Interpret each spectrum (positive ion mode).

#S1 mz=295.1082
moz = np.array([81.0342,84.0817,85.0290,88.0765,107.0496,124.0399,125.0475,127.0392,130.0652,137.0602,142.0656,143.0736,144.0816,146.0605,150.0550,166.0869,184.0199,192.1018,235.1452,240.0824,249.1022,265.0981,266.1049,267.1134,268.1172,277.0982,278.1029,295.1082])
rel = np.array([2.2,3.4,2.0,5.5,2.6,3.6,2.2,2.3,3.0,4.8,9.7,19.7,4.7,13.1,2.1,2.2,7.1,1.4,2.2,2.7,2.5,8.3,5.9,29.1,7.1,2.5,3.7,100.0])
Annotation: Likely formula C17H14N2O3 ([M+H]+, ion C17H15N2O3+). Estimated probability 0.92. Eluted at 264 s.
Peak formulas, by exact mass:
81.0342 C5H5O+
85.0290 C4H5O2+
107.0496 C7H7O+
124.0399 C6H6NO2+
127.0392 C6H7O3+
130.0652 C9H8N+
137.0602 C8H9O2+
142.0656 C10H8N+
143.0736 C10H9N+•
144.0816 C10H10N+
146.0605 C9H8NO+
150.0550 C8H8NO2+
265.0981 C16H13N2O2+ (loss of CH2O)
267.1134 C16H15N2O2+ (loss of CO)
277.0982 C17H13N2O2+ (loss of H2O)
295.1082 C17H15N2O3+ precursor

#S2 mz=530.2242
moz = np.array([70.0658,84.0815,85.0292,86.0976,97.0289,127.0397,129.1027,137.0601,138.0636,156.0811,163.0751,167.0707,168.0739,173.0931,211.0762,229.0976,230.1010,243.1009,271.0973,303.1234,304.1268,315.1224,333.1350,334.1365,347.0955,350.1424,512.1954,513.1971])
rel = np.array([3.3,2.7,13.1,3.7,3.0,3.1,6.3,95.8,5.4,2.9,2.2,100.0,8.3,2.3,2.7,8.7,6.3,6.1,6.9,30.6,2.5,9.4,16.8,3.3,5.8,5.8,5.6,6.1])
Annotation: Likely formula C24H32O12 ([M+NH4]+, ion C24H36NO12+). Estimated probability 0.94. Eluted at 264 s.
Peak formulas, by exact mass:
85.0292 C4H5O2+
137.0601 C8H9O2+
167.0707 C9H11O3+
271.0973 C16H15O4+
303.1234 C17H19O5+
333.1350 C18H21O6+

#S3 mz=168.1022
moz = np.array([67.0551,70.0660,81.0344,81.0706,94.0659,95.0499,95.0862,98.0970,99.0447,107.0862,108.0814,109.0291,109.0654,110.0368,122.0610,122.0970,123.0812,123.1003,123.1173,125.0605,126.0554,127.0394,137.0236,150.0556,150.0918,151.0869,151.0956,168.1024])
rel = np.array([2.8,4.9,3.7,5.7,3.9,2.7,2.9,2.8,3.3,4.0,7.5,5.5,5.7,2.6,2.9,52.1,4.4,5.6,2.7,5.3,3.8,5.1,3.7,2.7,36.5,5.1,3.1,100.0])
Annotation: The ion is C9H14NO2+. Estimated probability 0.98. Eluted at 265 s.
Peak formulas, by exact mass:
67.0551 C5H7+
70.0660 C4H8N+ (loss of C5H6O2)
81.0344 C5H5O+ (loss of C4H9NO)
81.0706 C6H9+ (loss of C3H5NO2)
94.0659 C6H8N+ (loss of C3H6O2)
95.0499 C6H7O+ (loss of C3H7NO)
95.0862 C7H11+ (loss of C2H3NO2)
98.0970 C6H12N+ (loss of C3H2O2)
99.0447 C5H7O2+ (loss of C4H7N)
107.0862 C8H11+ (loss of CH3NO2)
108.0814 C7H10N+ (loss of C2H4O2)
109.0291 C6H5O2+ (loss of C3H9N)
109.0654 C7H9O+ (loss of C2H5NO)
122.0610 C7H8NO+ (loss of C2H6O)
122.0970 C8H12N+ (loss of CH2O2)
123.0812 C8H11O+ (loss of CH3NO)
125.0605 C7H9O2+ (loss of C2H5N)
126.0554 C6H8NO2+ (loss of C3H6)
150.0918 C9H12NO+ (loss of H2O)
168.1024 C9H14NO2+ precursor

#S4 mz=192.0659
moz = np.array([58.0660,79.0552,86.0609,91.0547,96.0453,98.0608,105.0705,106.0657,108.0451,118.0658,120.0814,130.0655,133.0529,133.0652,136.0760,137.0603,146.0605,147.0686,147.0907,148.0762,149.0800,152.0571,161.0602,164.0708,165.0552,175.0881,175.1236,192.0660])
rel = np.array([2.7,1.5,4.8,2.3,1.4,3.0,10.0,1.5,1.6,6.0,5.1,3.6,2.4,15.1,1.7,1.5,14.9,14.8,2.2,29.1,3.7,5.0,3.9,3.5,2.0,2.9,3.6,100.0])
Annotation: The ion is C10H10NO3+. May be an in-source fragment. Estimated probability 1.00. Eluted at 265 s.
Peak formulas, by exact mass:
79.0552 C6H7+
91.0547 C7H7+
96.0453 C5H6NO+ (loss of C5H4O2)
105.0705 C8H9+ (loss of C2HNO3)
106.0657 C7H8N+ (loss of C3H2O3)
108.0451 C6H6NO+ (loss of C4H4O2)
118.0658 C8H8N+ (loss of C2H2O3)
120.0814 C8H10N+ (loss of C2O3)
130.0655 C9H8N+ (loss of CH2O3)
133.0652 C9H9O+ (loss of CHNO2)
136.0760 C8H10NO+ (loss of C2O2)
137.0603 C8H9O2+ (loss of C2HNO)
146.0605 C9H8NO+ (loss of CH2O2)
147.0686 C9H9NO+•
148.0762 C9H10NO+ (loss of CO2)
164.0708 C9H10NO2+ (loss of CO)
165.0552 C9H9O3+ (loss of HCN)
192.0660 C10H10NO3+ precursor

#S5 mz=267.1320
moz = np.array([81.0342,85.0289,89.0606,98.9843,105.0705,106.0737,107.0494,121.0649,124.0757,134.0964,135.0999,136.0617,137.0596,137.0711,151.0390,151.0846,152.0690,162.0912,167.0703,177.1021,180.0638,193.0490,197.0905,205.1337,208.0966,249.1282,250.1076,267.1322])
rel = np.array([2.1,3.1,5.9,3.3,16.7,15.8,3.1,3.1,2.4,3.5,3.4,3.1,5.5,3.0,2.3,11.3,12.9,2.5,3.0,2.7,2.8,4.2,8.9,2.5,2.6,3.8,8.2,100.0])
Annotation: Likely formula C11H20N2O4 ([M+Na]+, ion C11H20N2NaO4+). Estimated probability 0.93. Eluted at 265 s.
Peak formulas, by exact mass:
81.0342 C5H5O+
85.0289 C4H5O2+
89.0606 C4H9O2+
105.0705 C8H9+
107.0494 C7H7O+
121.0649 C8H9O+
124.0757 C7H10NO+
134.0964 C9H12N+
136.0617 C4H10NO4+
137.0596 C8H9O2+
137.0711 C7H9N2O+
151.0390 C8H7O3+
151.0846 C6H12N2NaO+
152.0690 C6H11NNaO2+
162.0912 C10H12NO+
167.0703 C9H11O3+
180.0638 C7H11NNaO3+ (loss of C4H9NO)
193.0490 C8H10NaO4+ (loss of C3H10N2)
197.0905 C7H14N2NaO3+ (loss of C4H6O)
267.1322 C11H20N2NaO4+ precursor

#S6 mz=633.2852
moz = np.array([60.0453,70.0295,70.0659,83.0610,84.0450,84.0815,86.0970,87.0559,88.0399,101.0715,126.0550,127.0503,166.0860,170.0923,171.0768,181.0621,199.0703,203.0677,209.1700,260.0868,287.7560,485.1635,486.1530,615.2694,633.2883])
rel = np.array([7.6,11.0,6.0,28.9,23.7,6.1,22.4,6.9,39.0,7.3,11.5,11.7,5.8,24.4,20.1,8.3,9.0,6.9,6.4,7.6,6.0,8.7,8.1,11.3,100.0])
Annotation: Likely formula C24H40N8O12 ([M+H]+, ion C24H41N8O12+). Estimated probability 0.97. Eluted at 266 s.
Peak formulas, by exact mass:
60.0453 C2H6NO+
70.0295 C3H4NO+
70.0659 C4H8N+
83.0610 C4H7N2+
84.0450 C4H6NO+
84.0815 C5H10N+
86.0970 C5H12N+
87.0559 C3H7N2O+
88.0399 C3H6NO2+
101.0715 C4H9N2O+
126.0550 C6H8NO2+
127.0503 C5H7N2O2+
166.0860 C7H10N4O+•
171.0768 C7H11N2O3+
181.0621 C8H9N2O3+
203.0677 C7H11N2O5+
486.1530 C21H22N6O8+•
633.2883 C24H41N8O12+ precursor

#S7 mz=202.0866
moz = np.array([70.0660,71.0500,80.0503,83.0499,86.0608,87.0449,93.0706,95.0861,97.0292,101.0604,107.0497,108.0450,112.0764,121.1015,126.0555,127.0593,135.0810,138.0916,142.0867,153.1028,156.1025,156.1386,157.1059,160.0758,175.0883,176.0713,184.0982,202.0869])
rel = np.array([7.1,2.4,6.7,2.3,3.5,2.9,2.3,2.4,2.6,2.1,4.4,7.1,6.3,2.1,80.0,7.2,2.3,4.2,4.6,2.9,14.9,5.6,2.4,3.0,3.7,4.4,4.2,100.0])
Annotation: The ion is C12H12NO2+. Estimated probability 0.93. Eluted at 267 s.
Peak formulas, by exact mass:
70.0660 C4H8N+
80.0503 C5H6N+
86.0608 C4H8NO+
107.0497 C7H7O+ (loss of C5H5NO)
108.0450 C6H6NO+ (loss of C6H6O)
126.0555 C6H8NO2+ (loss of C6H4)
176.0713 C10H10NO2+ (loss of C2H2)
202.0869 C12H12NO2+ precursor

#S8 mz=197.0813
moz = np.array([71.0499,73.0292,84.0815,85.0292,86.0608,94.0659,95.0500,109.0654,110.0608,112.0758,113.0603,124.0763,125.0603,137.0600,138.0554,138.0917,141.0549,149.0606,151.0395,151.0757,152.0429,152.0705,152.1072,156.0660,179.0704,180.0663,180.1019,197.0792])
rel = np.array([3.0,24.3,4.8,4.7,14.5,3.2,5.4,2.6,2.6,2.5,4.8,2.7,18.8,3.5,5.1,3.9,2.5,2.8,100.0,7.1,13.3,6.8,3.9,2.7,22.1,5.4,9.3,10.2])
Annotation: Likely formula C10H12O4 ([M+H]+, ion C10H13O4+). Estimated probability 0.94. Eluted at 267 s.
Peak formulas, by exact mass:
73.0292 C3H5O2+
85.0292 C4H5O2+
95.0500 C6H7O+
113.0603 C6H9O2+ (loss of C4H4O2)
125.0603 C7H9O2+ (loss of C3H4O2)
151.0395 C8H7O3+ (loss of C2H6O)
151.0757 C9H11O2+ (loss of CH2O2)
179.0704 C10H11O3+ (loss of H2O)

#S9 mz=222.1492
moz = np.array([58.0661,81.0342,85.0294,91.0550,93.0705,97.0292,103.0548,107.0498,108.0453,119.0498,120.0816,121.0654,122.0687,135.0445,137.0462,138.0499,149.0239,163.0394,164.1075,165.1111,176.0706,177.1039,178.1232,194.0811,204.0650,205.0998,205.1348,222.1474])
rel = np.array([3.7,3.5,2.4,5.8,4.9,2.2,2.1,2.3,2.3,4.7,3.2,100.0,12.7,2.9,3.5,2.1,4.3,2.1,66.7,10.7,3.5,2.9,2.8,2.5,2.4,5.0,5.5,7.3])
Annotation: The ion is C13H20NO2+. Likely class: Phenols. Estimated probability 1.00. Eluted at 267 s.
Peak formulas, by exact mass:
91.0550 C7H7+
93.0705 C7H9+
119.0498 C8H7O+
121.0654 C8H9O+
164.1075 C10H14NO+ (loss of C3H6O)
222.1474 C13H20NO2+ precursor

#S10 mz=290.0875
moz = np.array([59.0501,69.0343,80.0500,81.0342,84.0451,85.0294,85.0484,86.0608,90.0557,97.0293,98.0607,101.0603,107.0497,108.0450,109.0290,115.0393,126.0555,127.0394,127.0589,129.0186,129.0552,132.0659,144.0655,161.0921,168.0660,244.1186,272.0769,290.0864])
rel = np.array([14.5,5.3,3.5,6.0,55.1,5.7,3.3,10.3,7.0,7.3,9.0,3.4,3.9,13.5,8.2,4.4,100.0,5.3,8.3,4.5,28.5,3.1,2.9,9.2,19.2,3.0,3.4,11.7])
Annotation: Tentative composition C11H16NO8+. Estimated probability 0.82. Eluted at 268 s.
Peak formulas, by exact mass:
59.0501 C3H7O+
69.0343 C4H5O+
81.0342 C5H5O+
84.0451 C4H6NO+
85.0294 C4H5O2+
86.0608 C4H8NO+
90.0557 C3H8NO2+
97.0293 C5H5O2+
98.0607 C5H8NO+
108.0450 C6H6NO+
109.0290 C6H5O2+
115.0393 C5H7O3+
126.0555 C6H8NO2+
127.0394 C6H7O3+
129.0186 C5H5O4+
129.0552 C6H9O3+
168.0660 C8H10NO3+
290.0864 C11H16NO8+ precursor

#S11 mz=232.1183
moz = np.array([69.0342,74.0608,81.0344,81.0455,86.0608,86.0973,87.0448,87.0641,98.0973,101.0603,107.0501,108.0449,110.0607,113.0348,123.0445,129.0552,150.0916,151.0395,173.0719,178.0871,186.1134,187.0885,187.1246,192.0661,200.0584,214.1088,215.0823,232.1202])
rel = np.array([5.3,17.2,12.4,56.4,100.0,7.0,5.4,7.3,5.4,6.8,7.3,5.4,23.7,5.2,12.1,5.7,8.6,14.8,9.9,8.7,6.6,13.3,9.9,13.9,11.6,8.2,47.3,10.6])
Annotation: Likely formula C10H17NO5 ([M+H]+, ion C10H18NO5+). Estimated probability 0.94. Eluted at 268 s.
Peak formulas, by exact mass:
69.0342 C4H5O+
74.0608 C3H8NO+
81.0344 C5H5O+
86.0608 C4H8NO+
86.0973 C5H12N+
87.0448 C4H7O2+
98.0973 C6H12N+
101.0603 C5H9O2+
107.0501 C7H7O+
108.0449 C6H6NO+
110.0607 C6H8NO+
123.0445 C7H7O2+
129.0552 C6H9O3+
150.0916 C9H12NO+ (loss of CH6O4)
151.0395 C8H7O3+ (loss of C2H11NO2)
178.0871 C10H12NO2+ (loss of 3 H2O)
186.1134 C9H16NO3+ (loss of CH2O2)
214.1088 C10H16NO4+ (loss of H2O)
232.1202 C10H18NO5+ precursor

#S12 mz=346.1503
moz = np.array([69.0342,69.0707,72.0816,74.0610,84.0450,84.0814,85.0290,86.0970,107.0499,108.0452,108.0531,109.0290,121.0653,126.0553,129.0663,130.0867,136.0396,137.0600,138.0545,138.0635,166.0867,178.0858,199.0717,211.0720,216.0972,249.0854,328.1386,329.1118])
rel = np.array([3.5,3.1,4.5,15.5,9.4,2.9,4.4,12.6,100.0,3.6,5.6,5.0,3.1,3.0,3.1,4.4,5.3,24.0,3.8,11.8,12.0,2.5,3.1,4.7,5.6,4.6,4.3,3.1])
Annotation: Unknown. Eluted at 270 s.

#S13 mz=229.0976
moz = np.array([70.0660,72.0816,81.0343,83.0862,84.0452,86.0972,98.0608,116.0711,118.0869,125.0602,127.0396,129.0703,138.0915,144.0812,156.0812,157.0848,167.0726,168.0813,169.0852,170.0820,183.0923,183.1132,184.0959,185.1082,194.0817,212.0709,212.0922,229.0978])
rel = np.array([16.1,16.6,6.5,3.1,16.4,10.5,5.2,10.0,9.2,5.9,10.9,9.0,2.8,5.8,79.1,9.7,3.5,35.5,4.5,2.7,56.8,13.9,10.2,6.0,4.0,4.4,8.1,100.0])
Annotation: The ion is C13H13N2O2+. Estimated probability 1.00. Eluted at 270 s.
Peak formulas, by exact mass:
70.0660 C4H8N+
81.0343 C5H5O+
84.0452 C4H6NO+
98.0608 C5H8NO+
125.0602 C7H9O2+
129.0703 C10H9+
144.0812 C10H10N+ (loss of C3H3NO2)
156.0812 C11H10N+ (loss of C2H3NO2)
168.0813 C12H10N+ (loss of CH3NO2)
183.0923 C12H11N2+ (loss of CH2O2)
185.1082 C12H13N2+ (loss of CO2)
212.0709 C13H10NO2+ (loss of NH3)
229.0978 C13H13N2O2+ precursor

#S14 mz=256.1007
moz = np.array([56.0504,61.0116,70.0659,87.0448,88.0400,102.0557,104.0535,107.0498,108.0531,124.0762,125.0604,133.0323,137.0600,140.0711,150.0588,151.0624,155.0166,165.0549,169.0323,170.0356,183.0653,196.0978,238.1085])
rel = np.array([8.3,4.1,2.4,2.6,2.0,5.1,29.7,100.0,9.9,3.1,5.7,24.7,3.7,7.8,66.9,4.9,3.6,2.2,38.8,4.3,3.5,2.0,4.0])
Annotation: Likely formula C12H17NO3S ([M+H]+, ion C12H18NO3S+). Estimated probability 0.98. Eluted at 270 s.
Peak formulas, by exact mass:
56.0504 C3H6N+
61.0116 C2H5S+
102.0557 C4H8NO2+
104.0535 C4H10NS+
107.0498 C7H7O+
125.0604 C7H9O2+
133.0323 C5H9O2S+
140.0711 C7H10NO2+
150.0588 C5H12NO2S+
169.0323 C8H9O2S+ (loss of C4H9NO)
Structure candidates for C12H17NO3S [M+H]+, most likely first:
CSCCC(NCc1ccccc1O)C(=O)O: 0.30
CSCCC(NCc1ccc(O)cc1)C(=O)O: 0.04
other: 0.66

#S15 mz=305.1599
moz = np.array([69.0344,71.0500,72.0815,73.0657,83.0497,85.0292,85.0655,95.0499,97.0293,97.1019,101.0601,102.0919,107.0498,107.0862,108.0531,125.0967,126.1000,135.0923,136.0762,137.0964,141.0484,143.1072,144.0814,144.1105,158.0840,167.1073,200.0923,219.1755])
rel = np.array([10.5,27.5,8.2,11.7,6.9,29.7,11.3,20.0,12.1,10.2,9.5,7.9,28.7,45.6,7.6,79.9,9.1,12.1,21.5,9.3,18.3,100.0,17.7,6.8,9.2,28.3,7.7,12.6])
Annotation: Tentative composition C14H25O7+. Estimated probability 0.65. Eluted at 271 s.
Peak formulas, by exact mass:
69.0344 C4H5O+
71.0500 C4H7O+
73.0657 C4H9O+
83.0497 C5H7O+
85.0292 C4H5O2+
85.0655 C5H9O+
95.0499 C6H7O+
97.0293 C5H5O2+
97.1019 C7H13+
101.0601 C5H9O2+
107.0498 C7H7O+
107.0862 C8H11+
125.0967 C8H13O+
137.0964 C9H13O+
143.1072 C8H15O2+
167.1073 C10H15O2+

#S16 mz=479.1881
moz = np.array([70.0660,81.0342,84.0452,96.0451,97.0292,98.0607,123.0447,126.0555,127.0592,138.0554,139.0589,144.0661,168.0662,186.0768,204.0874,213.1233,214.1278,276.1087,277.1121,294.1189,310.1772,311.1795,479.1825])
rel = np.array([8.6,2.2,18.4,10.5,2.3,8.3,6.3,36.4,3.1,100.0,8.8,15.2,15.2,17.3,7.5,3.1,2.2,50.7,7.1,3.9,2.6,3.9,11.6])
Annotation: The ion is C19H31N2O12+. Estimated probability 1.00. Eluted at 271 s.
Peak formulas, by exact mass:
70.0660 C4H8N+
84.0452 C4H6NO+
96.0451 C5H6NO+
98.0607 C5H8NO+
123.0447 C7H7O2+
126.0555 C6H8NO2+
138.0554 C7H8NO2+
144.0661 C6H10NO3+
168.0662 C8H10NO3+
186.0768 C8H12NO4+
204.0874 C8H14NO5+
276.1087 C11H18NO7+

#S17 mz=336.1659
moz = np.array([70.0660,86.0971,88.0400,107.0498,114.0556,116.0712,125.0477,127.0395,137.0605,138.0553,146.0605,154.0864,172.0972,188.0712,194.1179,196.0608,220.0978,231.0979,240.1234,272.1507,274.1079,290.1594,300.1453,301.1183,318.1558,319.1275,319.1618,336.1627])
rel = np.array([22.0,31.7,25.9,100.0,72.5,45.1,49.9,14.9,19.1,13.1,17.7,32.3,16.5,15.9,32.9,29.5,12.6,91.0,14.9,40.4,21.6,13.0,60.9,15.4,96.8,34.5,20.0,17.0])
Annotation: Likely formula C14H25NO8 ([M+H]+, ion C14H26NO8+). Estimated probability 0.93. Eluted at 271 s.
Peak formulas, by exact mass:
70.0660 C4H8N+
86.0971 C5H12N+
88.0400 C3H6NO2+
107.0498 C7H7O+
114.0556 C5H8NO2+
116.0712 C5H10NO2+
125.0477 C6H7NO2+•
127.0395 C6H7O3+
137.0605 C8H9O2+
138.0553 C7H8NO2+
146.0605 C9H8NO+
154.0864 C8H12NO2+
172.0972 C8H14NO3+
188.0712 C11H10NO2+
194.1179 C11H16NO2+
220.0978 C12H14NO3+
240.1234 C12H18NO4+ (loss of C2H8O4)
272.1507 C13H22NO5+ (loss of CH2O2 + H2O)
300.1453 C14H22NO6+ (loss of 2 H2O)
318.1558 C14H24NO7+ (loss of H2O)

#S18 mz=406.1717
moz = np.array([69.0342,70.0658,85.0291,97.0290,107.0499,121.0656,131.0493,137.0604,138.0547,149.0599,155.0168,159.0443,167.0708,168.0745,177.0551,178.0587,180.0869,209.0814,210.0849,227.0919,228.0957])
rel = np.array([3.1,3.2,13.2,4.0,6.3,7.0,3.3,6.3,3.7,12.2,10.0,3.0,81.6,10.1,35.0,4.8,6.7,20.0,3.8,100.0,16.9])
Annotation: Likely formula C17H24O10 ([M+NH4]+, ion C17H28NO10+). Likely class: Organooxygen compounds. Estimated probability 0.95. Eluted at 272 s.
Peak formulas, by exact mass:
85.0291 C4H5O2+
107.0499 C7H7O+
121.0656 C8H9O+
137.0604 C8H9O2+
149.0599 C9H9O2+
167.0708 C9H11O3+
177.0551 C10H9O3+
180.0869 C6H14NO5+
209.0814 C11H13O4+
227.0919 C11H15O5+
Structure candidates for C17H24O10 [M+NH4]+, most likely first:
COc1cc(CCC(=O)O)cc(OC)c1OC1OC(CO)C(O)C(O)C1O (in silico): 0.16
COc1cc(CCC(=O)OC2OC(CO)C(O)C(O)C2O)cc(OC)c1O (in silico): 0.03
other: 0.81

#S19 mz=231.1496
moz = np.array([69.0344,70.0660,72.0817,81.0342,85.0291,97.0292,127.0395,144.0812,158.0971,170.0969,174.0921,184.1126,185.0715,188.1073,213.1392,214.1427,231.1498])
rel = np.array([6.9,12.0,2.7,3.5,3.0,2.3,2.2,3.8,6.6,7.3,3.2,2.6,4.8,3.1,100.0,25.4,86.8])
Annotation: Likely formula C14H18N2O ([M+H]+, ion C14H19N2O+). Estimated probability 0.99. Eluted at 274 s.
Peak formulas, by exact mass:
69.0344 C4H5O+
70.0660 C4H8N+
158.0971 C11H12N+ (loss of C3H7NO)
170.0969 C12H12N+ (loss of C2H7NO)
213.1392 C14H17N2+ (loss of H2O)
231.1498 C14H19N2O+ precursor

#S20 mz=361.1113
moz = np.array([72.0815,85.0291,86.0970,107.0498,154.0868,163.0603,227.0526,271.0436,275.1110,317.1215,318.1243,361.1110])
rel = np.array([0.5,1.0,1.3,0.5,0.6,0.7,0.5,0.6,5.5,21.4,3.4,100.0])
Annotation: Likely formula C13H22O10 ([M+Na]+, ion C13H22NaO10+). Estimated probability 0.95. Eluted at 274 s.
Peak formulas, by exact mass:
85.0291 C4H5O2+
275.1110 C10H20NaO7+ (loss of C3H2O3)
317.1215 C12H22NaO8+ (loss of CO2)
361.1110 C13H22NaO10+ precursor

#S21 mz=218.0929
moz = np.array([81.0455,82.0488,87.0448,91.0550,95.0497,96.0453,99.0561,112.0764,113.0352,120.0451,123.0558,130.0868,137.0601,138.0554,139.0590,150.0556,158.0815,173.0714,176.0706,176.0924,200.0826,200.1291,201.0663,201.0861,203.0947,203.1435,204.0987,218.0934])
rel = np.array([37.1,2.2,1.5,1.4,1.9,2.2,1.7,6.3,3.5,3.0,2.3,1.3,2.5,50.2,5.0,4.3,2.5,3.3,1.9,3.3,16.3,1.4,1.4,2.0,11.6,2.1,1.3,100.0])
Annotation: Likely formula C11H11N3O2 ([M+H]+, ion C11H12N3O2+). Estimated probability 0.99. Eluted at 274 s.
Peak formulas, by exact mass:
81.0455 C4H5N2+
96.0453 C5H6NO+
113.0352 C4H5N2O2+
120.0451 C7H6NO+ (loss of C4H6N2O)
123.0558 C6H7N2O+ (loss of C5H5NO)
137.0601 C8H9O2+ (loss of C3H3N3)
138.0554 C7H8NO2+ (loss of C4H4N2)
150.0556 C8H8NO2+ (loss of C3H4N2)
173.0714 C10H9N2O+ (loss of CH3NO)
200.0826 C11H10N3O+ (loss of H2O)
218.0934 C11H12N3O2+ precursor

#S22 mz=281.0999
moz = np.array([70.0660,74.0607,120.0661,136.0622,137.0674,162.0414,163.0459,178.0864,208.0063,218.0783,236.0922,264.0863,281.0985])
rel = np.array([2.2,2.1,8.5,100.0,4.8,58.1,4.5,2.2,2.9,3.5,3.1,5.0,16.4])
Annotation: Likely formula C10H12N6O4 ([M+H]+, ion C10H13N6O4+). Estimated probability 0.98. Eluted at 274 s.
Peak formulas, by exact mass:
120.0661 C4H10NO3+
136.0622 C5H6N5+
162.0414 C6H4N5O+
281.0985 C10H13N6O4+ precursor
Structure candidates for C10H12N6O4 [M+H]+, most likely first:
3-hydroxy-2-(7H-purin-6-ylcarbamoylamino)butanoic acid, CC(O)C(NC(=O)Nc1ncnc2nc[nH]c12)C(=O)O: 0.61
other: 0.39

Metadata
Organism or sample type: Cyrtopodium glutiniferum
Acquired on: Q Exactive Plus
Preparation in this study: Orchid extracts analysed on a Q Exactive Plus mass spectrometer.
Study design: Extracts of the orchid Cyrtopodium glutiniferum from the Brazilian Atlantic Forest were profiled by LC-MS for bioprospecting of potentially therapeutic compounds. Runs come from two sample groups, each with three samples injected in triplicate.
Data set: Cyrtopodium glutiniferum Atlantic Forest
